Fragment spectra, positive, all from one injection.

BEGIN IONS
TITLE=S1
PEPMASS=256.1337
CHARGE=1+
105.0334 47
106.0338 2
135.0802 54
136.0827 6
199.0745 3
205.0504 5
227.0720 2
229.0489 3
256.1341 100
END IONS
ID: The ion is C16H18NO2+. Likely class: Benzene and substituted derivatives. Retention 4.7 min.
Peaks:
  105.0334: C7H5O+ (loss of C9H13NO)
  135.0802: C9H11O+ (loss of C7H7NO)
  256.1341: precursor

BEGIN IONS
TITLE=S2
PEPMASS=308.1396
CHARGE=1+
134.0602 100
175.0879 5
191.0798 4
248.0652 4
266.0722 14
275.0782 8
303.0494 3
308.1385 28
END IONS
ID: Likely formula C18H17N3O2 ([M+H]+, ion C18H18N3O2+). Retention 4.7 min.
Candidates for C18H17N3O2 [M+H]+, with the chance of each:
  Anitrazafen, COc1ccc(-c2nnc(C)nc2-c2ccc(OC)cc2)cc1: 0.37
  CNc1ccccc1C(=O)NCC(=O)c1c[nH]c2ccccc12 (in silico): 0.07
  none of these: 0.56
Peaks:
  134.0602: C8H8NO+ (loss of C10H10N2O)
  308.1385: precursor

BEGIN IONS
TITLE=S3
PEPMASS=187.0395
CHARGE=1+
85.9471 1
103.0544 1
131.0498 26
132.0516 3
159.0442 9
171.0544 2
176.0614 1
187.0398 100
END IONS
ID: Likely formula C11H6O3 ([M+H]+, ion C11H7O3+). Likely class: Coumarins and derivatives. Retention 5.5 min.
Peaks:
  131.0498: C9H7O+ (loss of C2O2)
  159.0442: C10H7O2+ (loss of CO)
  187.0398: precursor

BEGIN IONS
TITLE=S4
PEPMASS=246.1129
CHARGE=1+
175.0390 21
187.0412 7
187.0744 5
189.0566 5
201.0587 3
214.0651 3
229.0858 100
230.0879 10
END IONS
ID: The ion is C14H16NO3+. Another ion of the same compound would help confirm this. Retention 5.5 min.
Peaks:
  175.0390: C10H7O3+ (loss of C4H9N)
  229.0858: C14H13O3+ (loss of NH3)

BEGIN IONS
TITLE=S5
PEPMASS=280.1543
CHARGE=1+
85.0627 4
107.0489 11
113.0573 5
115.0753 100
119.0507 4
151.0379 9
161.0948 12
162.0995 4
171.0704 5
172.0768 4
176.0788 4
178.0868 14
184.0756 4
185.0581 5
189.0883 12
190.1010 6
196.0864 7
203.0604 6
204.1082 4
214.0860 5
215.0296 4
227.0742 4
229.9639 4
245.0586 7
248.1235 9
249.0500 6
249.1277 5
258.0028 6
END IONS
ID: The ion is C15H22NO4+. Retention 6.2 min.
Peaks:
  107.0489: C7H7O+ (loss of C8H15NO3)
  115.0753: C6H11O2+ (loss of C9H11NO2)
  178.0868: C10H12NO2+ (loss of C5H10O2)
  214.0860: C13H12NO2+ (loss of C2H10O2)

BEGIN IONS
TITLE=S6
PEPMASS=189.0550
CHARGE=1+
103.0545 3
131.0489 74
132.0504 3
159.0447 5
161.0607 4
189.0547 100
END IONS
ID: The ion is C11H9O3+. Retention 6.3 min.
Candidates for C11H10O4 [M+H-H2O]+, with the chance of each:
  8-(hydroxymethyl)-7-methoxy-2H-chromen-2-one, COc1ccc2ccc(=O)oc2c1CO: 0.11
  none of these: 0.89
Peaks:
  103.0545: C8H7+ (loss of C3H2O3)
  131.0489: C9H7O+ (loss of C2H2O2)
  159.0447: C10H7O2+ (loss of CH2O)
  161.0607: C10H9O2+ (loss of CO)
  189.0547: precursor

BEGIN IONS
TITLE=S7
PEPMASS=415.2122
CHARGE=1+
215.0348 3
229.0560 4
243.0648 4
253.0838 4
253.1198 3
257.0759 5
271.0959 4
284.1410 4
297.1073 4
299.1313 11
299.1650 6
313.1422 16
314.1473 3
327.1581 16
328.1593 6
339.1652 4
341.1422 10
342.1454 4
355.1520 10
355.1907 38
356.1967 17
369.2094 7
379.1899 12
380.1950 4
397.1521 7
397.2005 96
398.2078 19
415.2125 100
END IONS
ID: Likely formula C24H30O6 ([M+H]+, ion C24H31O6+). Retention 7.5 min.
Peaks:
  243.0648: C14H11O4+ (loss of C10H20O2)
  271.0959: C16H15O4+ (loss of C8H16O2)
  299.1650: C19H23O3+ (loss of C5H8O3)
  355.1907: C22H27O4+ (loss of C2H4O2)
  379.1899: C24H27O4+ (loss of 2 H2O)
  397.2005: C24H29O5+ (loss of H2O)
  398.2078: C24H30O5+•
  415.2125: precursor

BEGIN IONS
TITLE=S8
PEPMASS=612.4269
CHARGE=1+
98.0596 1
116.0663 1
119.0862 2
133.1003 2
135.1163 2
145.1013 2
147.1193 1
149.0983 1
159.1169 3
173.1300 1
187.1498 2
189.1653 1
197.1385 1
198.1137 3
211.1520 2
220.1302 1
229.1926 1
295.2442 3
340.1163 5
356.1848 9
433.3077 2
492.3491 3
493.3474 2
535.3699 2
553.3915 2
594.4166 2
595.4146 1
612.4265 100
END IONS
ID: The ion is C37H58NO6+. Retention 7.9 min.
Peaks:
  98.0596: C5H8NO+
  119.0862: C9H11+
  133.1003: C10H13+
  135.1163: C10H15+
  145.1013: C11H13+
  159.1169: C12H15+
  356.1848: C21H26NO4+
  492.3491: C32H46NO3+ (loss of C5H12O3)
  493.3474: C36H45O+ (loss of CH13NO5)
  553.3915: C35H53O5+ (loss of C2H5NO)
  594.4166: C37H56NO5+ (loss of H2O)
  612.4265: precursor

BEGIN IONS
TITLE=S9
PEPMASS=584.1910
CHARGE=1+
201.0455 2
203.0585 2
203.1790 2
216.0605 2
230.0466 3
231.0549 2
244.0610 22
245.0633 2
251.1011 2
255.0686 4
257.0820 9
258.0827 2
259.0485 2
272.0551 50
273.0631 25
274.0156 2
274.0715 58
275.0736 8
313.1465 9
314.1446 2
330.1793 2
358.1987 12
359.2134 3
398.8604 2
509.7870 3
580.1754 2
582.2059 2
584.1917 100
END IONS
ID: The ion is C33H30NO9+. Retention 8.2 min.
Peaks:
  244.0610: C13H10NO4+
  257.0820: C15H13O4+
  272.0551: C14H10NO5+
  273.0631: C14H11NO5+•
  274.0715: C14H12NO5+
  313.1465: C22H19NO+•
  584.1917: precursor

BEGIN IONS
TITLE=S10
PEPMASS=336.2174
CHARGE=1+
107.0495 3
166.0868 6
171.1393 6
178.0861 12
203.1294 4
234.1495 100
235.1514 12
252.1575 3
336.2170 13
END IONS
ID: Likely formula C19H29NO4 ([M+H]+, ion C19H30NO4+). Likely class: Phenol ethers. Retention 8.3 min.
Peaks:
  166.0868: C9H12NO2+ (loss of C10H18O2)
  178.0861: C10H12NO2+ (loss of C9H18O2)
  234.1495: C14H20NO2+ (loss of C5H10O2)
  336.2170: precursor

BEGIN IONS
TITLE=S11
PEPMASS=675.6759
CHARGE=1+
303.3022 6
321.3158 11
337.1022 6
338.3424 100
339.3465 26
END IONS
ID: The ion is C44H87N2O2+. Likely class: Fatty Acyls. Retention 11.4 min.
Peaks:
  321.3158: C22H41O+
  338.3424: C22H44NO+

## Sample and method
Sample origin: Citrus sinensis
MS platform: maXis 4G
Preparation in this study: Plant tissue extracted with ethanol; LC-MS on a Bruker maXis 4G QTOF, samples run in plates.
This injection: strain: Parson Brown; material: Roots; genotype: rootstock: Sour Orange; health: Survivor; hlb disease rating: 2
Title: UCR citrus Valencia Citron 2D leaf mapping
